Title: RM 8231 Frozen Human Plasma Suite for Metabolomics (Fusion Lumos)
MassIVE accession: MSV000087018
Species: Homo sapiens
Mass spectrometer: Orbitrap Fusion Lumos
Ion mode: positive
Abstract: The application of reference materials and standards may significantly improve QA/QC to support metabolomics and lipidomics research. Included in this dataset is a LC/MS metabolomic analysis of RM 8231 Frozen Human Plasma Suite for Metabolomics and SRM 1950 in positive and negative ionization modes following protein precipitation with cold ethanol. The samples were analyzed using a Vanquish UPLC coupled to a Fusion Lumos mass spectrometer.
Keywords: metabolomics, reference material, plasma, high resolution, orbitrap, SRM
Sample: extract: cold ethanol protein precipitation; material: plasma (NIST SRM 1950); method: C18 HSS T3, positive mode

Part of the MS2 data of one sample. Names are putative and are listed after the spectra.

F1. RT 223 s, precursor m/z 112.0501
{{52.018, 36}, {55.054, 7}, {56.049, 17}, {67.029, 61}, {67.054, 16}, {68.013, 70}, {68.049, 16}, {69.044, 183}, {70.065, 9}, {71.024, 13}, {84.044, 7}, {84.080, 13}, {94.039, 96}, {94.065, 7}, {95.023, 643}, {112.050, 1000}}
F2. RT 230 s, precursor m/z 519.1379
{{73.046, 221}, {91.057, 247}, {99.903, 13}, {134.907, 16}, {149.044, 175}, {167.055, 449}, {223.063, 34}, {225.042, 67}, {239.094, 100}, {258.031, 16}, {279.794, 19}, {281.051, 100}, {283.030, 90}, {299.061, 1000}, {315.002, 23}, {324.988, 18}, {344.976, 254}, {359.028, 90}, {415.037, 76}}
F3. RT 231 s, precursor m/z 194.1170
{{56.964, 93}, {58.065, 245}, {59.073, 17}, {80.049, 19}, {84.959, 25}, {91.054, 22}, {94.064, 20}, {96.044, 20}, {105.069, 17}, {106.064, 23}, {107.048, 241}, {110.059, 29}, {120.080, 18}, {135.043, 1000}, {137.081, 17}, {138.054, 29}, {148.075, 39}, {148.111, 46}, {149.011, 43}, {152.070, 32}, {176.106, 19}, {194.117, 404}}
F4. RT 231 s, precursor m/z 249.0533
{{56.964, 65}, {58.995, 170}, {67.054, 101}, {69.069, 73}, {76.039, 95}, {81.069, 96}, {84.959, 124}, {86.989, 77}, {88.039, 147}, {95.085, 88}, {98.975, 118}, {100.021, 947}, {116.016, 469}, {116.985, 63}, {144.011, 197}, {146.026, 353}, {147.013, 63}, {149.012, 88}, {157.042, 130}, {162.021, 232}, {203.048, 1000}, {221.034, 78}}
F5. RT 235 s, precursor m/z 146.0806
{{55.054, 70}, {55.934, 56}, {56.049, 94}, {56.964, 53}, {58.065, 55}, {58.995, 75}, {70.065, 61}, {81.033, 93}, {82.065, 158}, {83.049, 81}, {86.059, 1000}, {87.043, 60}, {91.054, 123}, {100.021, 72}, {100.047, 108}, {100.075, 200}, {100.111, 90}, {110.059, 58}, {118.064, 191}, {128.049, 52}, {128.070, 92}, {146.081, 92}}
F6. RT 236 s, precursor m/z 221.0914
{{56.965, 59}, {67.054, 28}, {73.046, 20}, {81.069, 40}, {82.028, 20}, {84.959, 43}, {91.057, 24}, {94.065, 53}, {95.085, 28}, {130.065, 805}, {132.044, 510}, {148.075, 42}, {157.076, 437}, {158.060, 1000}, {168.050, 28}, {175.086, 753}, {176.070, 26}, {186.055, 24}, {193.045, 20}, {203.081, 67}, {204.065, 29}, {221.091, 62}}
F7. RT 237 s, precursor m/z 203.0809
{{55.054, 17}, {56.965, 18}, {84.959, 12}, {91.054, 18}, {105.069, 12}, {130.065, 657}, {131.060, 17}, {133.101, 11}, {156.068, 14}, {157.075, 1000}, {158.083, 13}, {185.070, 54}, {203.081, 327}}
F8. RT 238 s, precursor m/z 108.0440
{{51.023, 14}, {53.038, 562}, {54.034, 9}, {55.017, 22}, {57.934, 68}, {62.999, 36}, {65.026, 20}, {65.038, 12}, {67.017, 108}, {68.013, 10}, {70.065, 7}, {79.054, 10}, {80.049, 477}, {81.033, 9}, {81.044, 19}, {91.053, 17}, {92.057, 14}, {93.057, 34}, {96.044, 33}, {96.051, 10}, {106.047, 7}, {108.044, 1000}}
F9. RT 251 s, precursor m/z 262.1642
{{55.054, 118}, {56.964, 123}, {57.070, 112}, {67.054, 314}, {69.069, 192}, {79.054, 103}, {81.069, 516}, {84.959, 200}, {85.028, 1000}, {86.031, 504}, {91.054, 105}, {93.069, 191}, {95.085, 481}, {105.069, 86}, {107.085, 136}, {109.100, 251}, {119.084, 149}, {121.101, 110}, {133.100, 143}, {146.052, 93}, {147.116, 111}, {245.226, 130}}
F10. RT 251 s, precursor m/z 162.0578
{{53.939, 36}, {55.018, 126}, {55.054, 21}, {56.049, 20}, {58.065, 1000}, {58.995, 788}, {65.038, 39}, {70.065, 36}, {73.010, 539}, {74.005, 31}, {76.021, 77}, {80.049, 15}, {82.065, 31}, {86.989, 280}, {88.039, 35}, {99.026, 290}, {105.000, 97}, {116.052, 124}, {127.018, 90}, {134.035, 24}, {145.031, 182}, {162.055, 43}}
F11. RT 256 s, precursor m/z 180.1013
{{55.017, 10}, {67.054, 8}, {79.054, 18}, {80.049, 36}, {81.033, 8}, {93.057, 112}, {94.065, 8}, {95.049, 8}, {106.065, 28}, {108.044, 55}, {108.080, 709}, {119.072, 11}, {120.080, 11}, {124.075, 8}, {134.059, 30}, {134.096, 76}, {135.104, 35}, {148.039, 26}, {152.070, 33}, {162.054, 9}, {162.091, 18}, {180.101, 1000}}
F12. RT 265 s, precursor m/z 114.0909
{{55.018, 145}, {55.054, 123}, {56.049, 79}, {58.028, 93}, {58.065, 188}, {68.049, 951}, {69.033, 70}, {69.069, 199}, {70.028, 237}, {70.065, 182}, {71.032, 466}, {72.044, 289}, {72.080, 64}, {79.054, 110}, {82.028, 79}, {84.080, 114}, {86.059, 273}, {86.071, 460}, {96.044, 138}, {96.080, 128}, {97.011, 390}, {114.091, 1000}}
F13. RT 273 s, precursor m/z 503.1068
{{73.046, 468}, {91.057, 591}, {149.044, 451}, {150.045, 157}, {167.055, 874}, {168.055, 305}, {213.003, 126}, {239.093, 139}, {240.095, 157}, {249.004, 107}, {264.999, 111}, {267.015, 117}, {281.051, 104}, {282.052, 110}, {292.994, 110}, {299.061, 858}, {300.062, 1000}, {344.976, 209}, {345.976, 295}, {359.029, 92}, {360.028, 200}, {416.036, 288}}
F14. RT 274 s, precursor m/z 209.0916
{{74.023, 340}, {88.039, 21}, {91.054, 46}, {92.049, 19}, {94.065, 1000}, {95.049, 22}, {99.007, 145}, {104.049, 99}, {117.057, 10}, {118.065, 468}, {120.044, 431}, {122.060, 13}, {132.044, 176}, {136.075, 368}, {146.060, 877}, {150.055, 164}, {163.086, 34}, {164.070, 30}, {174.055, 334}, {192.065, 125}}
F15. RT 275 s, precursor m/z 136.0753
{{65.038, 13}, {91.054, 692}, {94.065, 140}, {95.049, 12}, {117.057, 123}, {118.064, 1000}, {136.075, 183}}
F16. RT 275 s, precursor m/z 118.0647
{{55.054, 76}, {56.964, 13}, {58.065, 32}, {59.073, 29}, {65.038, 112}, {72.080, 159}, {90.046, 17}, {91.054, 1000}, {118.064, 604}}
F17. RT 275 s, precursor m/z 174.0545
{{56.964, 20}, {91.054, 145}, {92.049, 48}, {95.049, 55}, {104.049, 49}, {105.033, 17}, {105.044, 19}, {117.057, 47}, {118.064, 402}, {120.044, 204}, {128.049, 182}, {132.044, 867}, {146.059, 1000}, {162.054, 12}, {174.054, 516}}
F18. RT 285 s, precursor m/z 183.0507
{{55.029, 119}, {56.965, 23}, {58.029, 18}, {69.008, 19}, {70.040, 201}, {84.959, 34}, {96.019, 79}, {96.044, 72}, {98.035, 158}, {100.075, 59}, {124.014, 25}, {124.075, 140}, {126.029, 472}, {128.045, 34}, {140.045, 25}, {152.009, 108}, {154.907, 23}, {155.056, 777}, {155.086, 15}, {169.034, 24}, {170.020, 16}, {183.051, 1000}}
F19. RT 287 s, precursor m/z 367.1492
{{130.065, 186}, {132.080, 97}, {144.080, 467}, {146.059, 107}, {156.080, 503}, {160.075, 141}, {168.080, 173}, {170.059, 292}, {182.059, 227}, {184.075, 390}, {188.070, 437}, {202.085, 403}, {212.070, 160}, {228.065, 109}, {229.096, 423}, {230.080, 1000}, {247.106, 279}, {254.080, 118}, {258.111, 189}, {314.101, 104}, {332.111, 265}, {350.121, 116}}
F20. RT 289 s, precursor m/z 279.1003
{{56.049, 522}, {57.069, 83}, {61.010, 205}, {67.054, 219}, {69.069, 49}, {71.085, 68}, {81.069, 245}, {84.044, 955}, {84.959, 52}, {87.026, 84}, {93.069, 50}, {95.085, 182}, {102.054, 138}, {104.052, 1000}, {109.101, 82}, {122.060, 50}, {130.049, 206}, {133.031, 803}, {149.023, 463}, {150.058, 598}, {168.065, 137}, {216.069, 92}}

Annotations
F1 (112.0501): Neutral formula C4H5N3O ([M+H]+); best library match Cytosine, SMILES N=c1ccnc(O)[nH]1.
Fragment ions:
m/z 112.050 C4H6N3O+ (precursor)
m/z 95.023 C4H3N2O+ loss of NH3
m/z 94.039 C4H4N3+ loss of H2O
m/z 71.024 C2H3N2O+ loss of C2H3N
m/z 69.044 C3H5N2+ loss of HNCO
m/z 68.013 C3H2NO+ loss of CH4N2
m/z 67.029 C3H3N2+ loss of CH3NO
F2 (519.1379): Unassigned.
F3 (194.1170): C11H16NO2+; most likely C11H16NO2 as [M]+. No structure assigned.
Ranked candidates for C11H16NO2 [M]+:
0.57 (4-carboxyphenyl)methyl-trimethylazanium, C[N+](C)(C)Cc1ccc(C(=O)O)cc1
0.06 (3-carboxyphenyl)methyl-trimethylazanium, C[N+](C)(C)Cc1cccc(C(=O)O)c1
0.37 not listed
Fragment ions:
m/z 194.117 C11H16NO2+ (precursor)
m/z 148.111 C10H14N+ loss of CH2O2
m/z 135.043 C8H7O2+ loss of C3H9N
m/z 107.048 C7H7O+ loss of C4H9NO
m/z 58.065 C3H8N+ loss of C8H8O2
F4 (249.0533): C8H13N2O5S+; most likely C8H12N2O5S as [M+H]+. No structure assigned. Class: Carboxylic acids and derivatives. (p = 0.96).
Ranked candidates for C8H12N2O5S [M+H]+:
0.17 CC1(C(=O)O)NC(C(=O)NCC(=O)O)CS1 (in silico)
0.03 O=C(O)CNC(=O)C1CSCC(C(=O)O)N1 (in silico)
0.80 not listed
Fragment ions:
m/z 203.048 C7H11N2O3S+ loss of CH2O2
m/z 162.021 C5H8NO3S+ loss of C3H5NO2
m/z 157.042 C6H9N2OS+ loss of C2H4O4
m/z 146.026 C5H8NO2S+ loss of C3H5NO3
m/z 144.011 C5H6NO2S+ loss of C3H7NO3
m/z 116.016 C4H6NOS+ loss of C4H7NO4
m/z 100.021 C4H6NS+ loss of C4H7NO5
m/z 98.975 H3O4S+ loss of C8H10N2O
m/z 95.085 C7H11+ loss of CH2N2O5S
m/z 88.039 C3H6NO2+ loss of C5H7NO3S
m/z 86.989 C3H3OS+ loss of C5H10N2O4
m/z 81.069 C6H9+ loss of C2H4N2O5S
m/z 76.039 C2H6NO2+ loss of C6H7NO3S
m/z 69.069 C5H9+ loss of C3H4N2O5S
m/z 67.054 C5H7+ loss of C3H6N2O5S
m/z 58.995 C2H3S+ loss of C6H10N2O5
F5 (146.0806): C6H12NO3+; most likely C6H11NO3 as [M+H]+. No structure assigned. (p = 0.78).
Fragment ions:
m/z 146.081 C6H12NO3+ (precursor)
m/z 128.070 C6H10NO2+ loss of H2O
m/z 110.059 C6H8NO+ loss of 2 H2O
m/z 100.075 C5H10NO+ loss of CH2O2
m/z 87.043 C4H7O2+ loss of C2H5NO
m/z 86.059 C4H8NO+ loss of C2H4O2
m/z 83.049 C5H7O+ loss of CH5NO2
m/z 82.065 C5H8N+ loss of CH2O2 + H2O
m/z 81.033 C5H5O+ loss of CH7NO2
m/z 70.065 C4H8N+ loss of C2H4O3
m/z 58.065 C3H8N+ loss of C3H4O3
m/z 56.049 C3H6N+ loss of C3H6O3
m/z 55.054 C4H7+ loss of C2H5NO3
F6 (221.0914): C11H13N2O3+; most likely C11H12N2O3 as [M+H]+. No structure assigned.
Ranked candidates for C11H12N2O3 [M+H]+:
0.48 Oxindolylalanine, NC(CC1C(=O)Nc2ccccc21)C(=O)O
0.04 O=C(O)C1CC2c3ccccc3NOC2N1
0.04 2-(3-amino-2-oxo-3,4-dihydro-1H-quinolin-4-yl)acetic acid, NC1C(=O)Nc2ccccc2C1CC(=O)O
0.03 O=C(O)C1CC2(O)c3ccccc3NC2N1
0.41 not listed
Fragment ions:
m/z 221.091 C11H13N2O3+ (precursor)
m/z 203.081 C11H11N2O2+ loss of H2O
m/z 175.086 C10H11N2O+ loss of CH2O2
m/z 158.060 C10H8NO+ loss of CH5NO2
m/z 157.076 C10H9N2+ loss of CH2O2 + H2O
m/z 148.075 C9H10NO+ loss of C2H3NO2
m/z 132.044 C8H6NO+ loss of C3H7NO2
m/z 130.065 C9H8N+ loss of C2H5NO3
m/z 94.065 C6H8N+ loss of C5H5NO3
F7 (203.0809): Ion formula C11H11N2O2+; adduct and structure open.
Fragment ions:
m/z 203.081 C11H11N2O2+ (precursor)
m/z 185.070 C11H9N2O+ loss of H2O
m/z 157.075 C10H9N2+ loss of CH2O2
m/z 130.065 C9H8N+ loss of C2H3NO2
F8 (108.0440): Ion formula C6H6NO+; adduct and structure open. (p = 0.99).
Fragment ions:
m/z 108.044 C6H6NO+ (precursor)
m/z 80.049 C5H6N+ loss of CO
m/z 67.017 C4H3O+ loss of C2H3N
m/z 53.038 C4H5+ loss of C2HNO
F9 (262.1642): [M+H]+ of CAR 5:0;O, C12H23NO5 (rule-based lipid annotation).
Fragment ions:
m/z 147.116 C11H15+ loss of CH9NO5
m/z 133.100 C10H13+ loss of C2H11NO5
m/z 121.101 C9H13+ loss of C3H11NO5
m/z 119.084 C9H11+ loss of C3H13NO5
m/z 109.100 C8H13+ loss of C4H11NO5
m/z 107.085 C8H11+ loss of C4H13NO5
m/z 105.069 C8H9+ loss of C4H15NO5
m/z 95.085 C7H11+ loss of C5H13NO5
m/z 93.069 C7H9+ loss of C5H15NO5
m/z 91.054 C7H7+ loss of C5H17NO5
m/z 85.028 C4H5O2+ loss of C8H19NO3
m/z 81.069 C6H9+ loss of C6H15NO5
m/z 79.054 C6H7+ loss of C6H17NO5
m/z 69.069 C5H9+ loss of C7H15NO5
m/z 67.054 C5H7+ loss of C7H17NO5
m/z 57.070 C4H9+
m/z 55.054 C4H7+
F10 (162.0578): C6H12NO2S+; most likely C6H11NO2S as [M+H]+. No structure assigned. Class: Carboxylic acids and derivatives.
Ranked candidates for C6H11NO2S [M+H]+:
0.29 CC1(C)NC(C(=O)O)CS1
0.24 2-ethyl-1,3-thiazolidine-4-carboxylic acid, CCC1NC(C(=O)O)CS1
0.04 6-methylthiomorpholine-3-carboxylic acid, CC1CNC(C(=O)O)CS1
0.43 not listed
Fragment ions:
m/z 145.031 C6H9O2S+ loss of NH3
m/z 116.052 C5H10NS+ loss of CH2O2
m/z 105.000 C3H5O2S+ loss of C3H7N
m/z 99.026 C5H7S+ loss of CH5NO2
m/z 86.989 C3H3OS+ loss of C3H9NO
m/z 76.021 C2H6NS+ loss of C4H6O2
m/z 73.010 C3H5S+ loss of C3H7NO2
m/z 58.995 C2H3S+ loss of C4H9NO2
m/z 58.065 C3H8N+ loss of C3H4O2S
m/z 55.018 C3H3O+ loss of C3H9NOS
F11 (180.1013): C10H14NO2+; most likely C10H13NO2 as [M+H]+. No structure assigned. (p = 0.90).
Fragment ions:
m/z 180.101 C10H14NO2+ (precursor)
m/z 152.070 C8H10NO2+ loss of C2H4
m/z 134.096 C9H12N+ loss of CH2O2
m/z 134.059 C8H8NO+ loss of C2H6O
m/z 108.080 C7H10N+ loss of C3H4O2
m/z 108.044 C6H6NO+ loss of C4H8O
m/z 93.057 C6H7N+•
m/z 80.049 C5H6N+ loss of C5H8O2
F12 (114.0909): Ion formula C6H12NO+; adduct and structure open. Possibly formed in the source. (p = 1.00).
Fragment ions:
m/z 114.091 C6H12NO+ (precursor)
m/z 96.080 C6H10N+ loss of H2O
m/z 86.059 C4H8NO+ loss of C2H4
m/z 84.080 C5H10N+ loss of CH2O
m/z 79.054 C6H7+ loss of H2O + NH3
m/z 72.080 C4H10N+ loss of C2H2O
m/z 72.044 C3H6NO+ loss of C3H6
m/z 70.065 C4H8N+ loss of C2H4O
m/z 70.028 C3H4NO+ loss of C3H8
m/z 69.069 C5H9+ loss of CH3NO
m/z 69.033 C4H5O+ loss of C2H7N
m/z 68.049 C4H6N+ loss of C2H6O
m/z 58.065 C3H8N+ loss of C3H4O
m/z 58.028 C2H4NO+ loss of C4H8
m/z 56.049 C3H6N+ loss of C3H6O
m/z 55.054 C4H7+ loss of C2H5NO
m/z 55.018 C3H3O+ loss of C3H9N
F13 (503.1068): Unassigned.
F14 (209.0916): Kynurenine, C10H12N2O3, [M+H]+, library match (level 2). SMILES c1ccc(C(=O)CC(N)C(=O)O)c(N)c1. Compound class: Organic oxygen compounds > Organooxygen compounds.
Fragment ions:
m/z 192.065 C10H10NO3+ loss of NH3
m/z 174.055 C10H8NO2+ loss of H2O + NH3
m/z 164.070 C9H10NO2+ loss of CH3NO
m/z 150.055 C8H8NO2+ loss of C2H5NO
m/z 146.060 C9H8NO+ loss of CH5NO2
m/z 136.075 C8H10NO+ (piece *CC(=O)c1ccccc1N)
m/z 132.044 C8H6NO+ loss of C2H7NO2
m/z 120.044 C7H6NO+ (piece *C(=O)c1ccccc1N)
m/z 118.065 C8H8N+ loss of C2H5NO3
m/z 104.049 C7H6N+ loss of C3H7NO3
m/z 99.007 C4H3O3+ loss of C6H10N2
m/z 94.065 C6H8N+ (piece *c1ccccc1N)
m/z 74.023 C2H4NO2+ loss of C8H9NO
F15 (136.0753): Ion formula C8H10NO+; adduct and structure open. Class: Organooxygen compounds. Possibly formed in the source.
Fragment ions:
m/z 136.075 C8H10NO+ (precursor)
m/z 118.064 C8H8N+ loss of H2O
m/z 117.057 C8H7N+•
m/z 94.065 C6H8N+ loss of C2H2O
m/z 91.054 C7H7+ loss of CH3NO
F16 (118.0647): Ion formula C8H8N+; adduct and structure open. Class: Indoles and derivatives. (p = 1.00).
Fragment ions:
m/z 118.064 C8H8N+ (precursor)
m/z 91.054 C7H7+ loss of HCN
m/z 65.038 C5H5+ loss of C3H3N
F17 (174.0545): Ion formula C10H8NO2+; adduct and structure open. Possibly formed in the source.
Fragment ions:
m/z 174.054 C10H8NO2+ (precursor)
m/z 146.059 C9H8NO+ loss of CO
m/z 132.044 C8H6NO+ loss of C2H2O
m/z 128.049 C9H6N+ loss of CH2O2
m/z 120.044 C7H6NO+ loss of C3H2O
m/z 118.064 C8H8N+ loss of C2O2
m/z 104.049 C7H6N+ loss of C3H2O2
m/z 92.049 C6H6N+ loss of C4H2O2
m/z 91.054 C7H7+ loss of C3HNO2
F18 (183.0507): 1-methyluric acid, C6H6N4O3, [M+H]+, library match (level 2). SMILES Cn1c(=O)[nH]c2[nH]c(=O)[nH]c2c1=O.
Fragment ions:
m/z 183.051 C6H7N4O3+ (precursor)
m/z 155.056 C5H7N4O2+ loss of CO
m/z 140.045 C5H6N3O2+ loss of HNCO
m/z 128.045 C4H6N3O2+ loss of C2HNO
m/z 126.029 C4H4N3O2+ loss of C2H3NO
m/z 124.014 C4H2N3O2+ loss of C2H5NO
m/z 98.035 C3H4N3O+ loss of C3H3NO2
m/z 96.019 C3H2N3O+ loss of C3H5NO2
m/z 69.008 C2HN2O+ loss of C4H6N2O2
m/z 58.029 C2H4NO+ loss of C4H3N3O2
m/z 55.029 C2H3N2+ loss of C4H4N2O3
F19 (367.1492): Tentative: 1-beta-D-Glucopyranosyl-L-tryptophan (C17H22N2O7, [M+H]+), NC(Cc1cn(C2OC(CO)C(O)C(O)C2O)c2ccccc12)C(=O)O, or a close isomer. Compound class: Nucleoside and nucleotide analogues.
Fragment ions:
m/z 332.111 C17H18NO6+ loss of H2O + NH3
m/z 314.101 C17H16NO5+ loss of 2 H2O + NH3
m/z 258.111 C15H16NO3+ loss of C2H7NO4
m/z 230.080 C13H12NO3+ loss of C4H11NO4
m/z 229.096 C13H13N2O2+ loss of C4H10O5
m/z 202.085 C12H12NO2+ loss of C5H11NO5
m/z 188.070 C11H10NO2+ loss of C6H13NO5
m/z 184.075 C12H10NO+ loss of C5H13NO6
m/z 182.059 C12H8NO+ loss of C5H15NO6
m/z 170.059 C11H8NO+ loss of C6H15NO6
m/z 168.080 C12H10N+ loss of C5H13NO7
m/z 160.075 C10H10NO+
m/z 156.080 C11H10N+
m/z 146.059 C9H8NO+
m/z 144.080 C10H10N+
m/z 132.080 C9H10N+
m/z 130.065 C9H8N+
F20 (279.1003): Formula C10H18N2O5S, ion [M+H]+. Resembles gamma-Glutamylmethionine (O=C(O)C(CCSC)NC(=O)CCC(N)C(=O)O) but not peak for peak; possibly an isomer. Belongs to Carboxylic acids and derivatives.
Fragment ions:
m/z 168.065 C8H10NO3+ loss of C2H9NO2S
m/z 150.058 C5H12NO2S+ loss of C5H7NO3
m/z 149.023 C8H5O3+ loss of C2H14N2O2S
m/z 133.031 C5H9O2S+ loss of C5H10N2O3
m/z 130.049 C5H8NO3+ loss of C5H11NO2S
m/z 122.060 C7H8NO+ loss of C3H11NO4S
m/z 104.052 C4H10NS+ loss of C6H9NO5
m/z 102.054 C4H8NO2+ loss of C6H11NO3S
m/z 87.026 C4H7S+ loss of C6H12N2O5
m/z 84.044 C4H6NO+ loss of C6H13NO4S
m/z 61.010 C2H5S+
m/z 56.049 C3H6N+
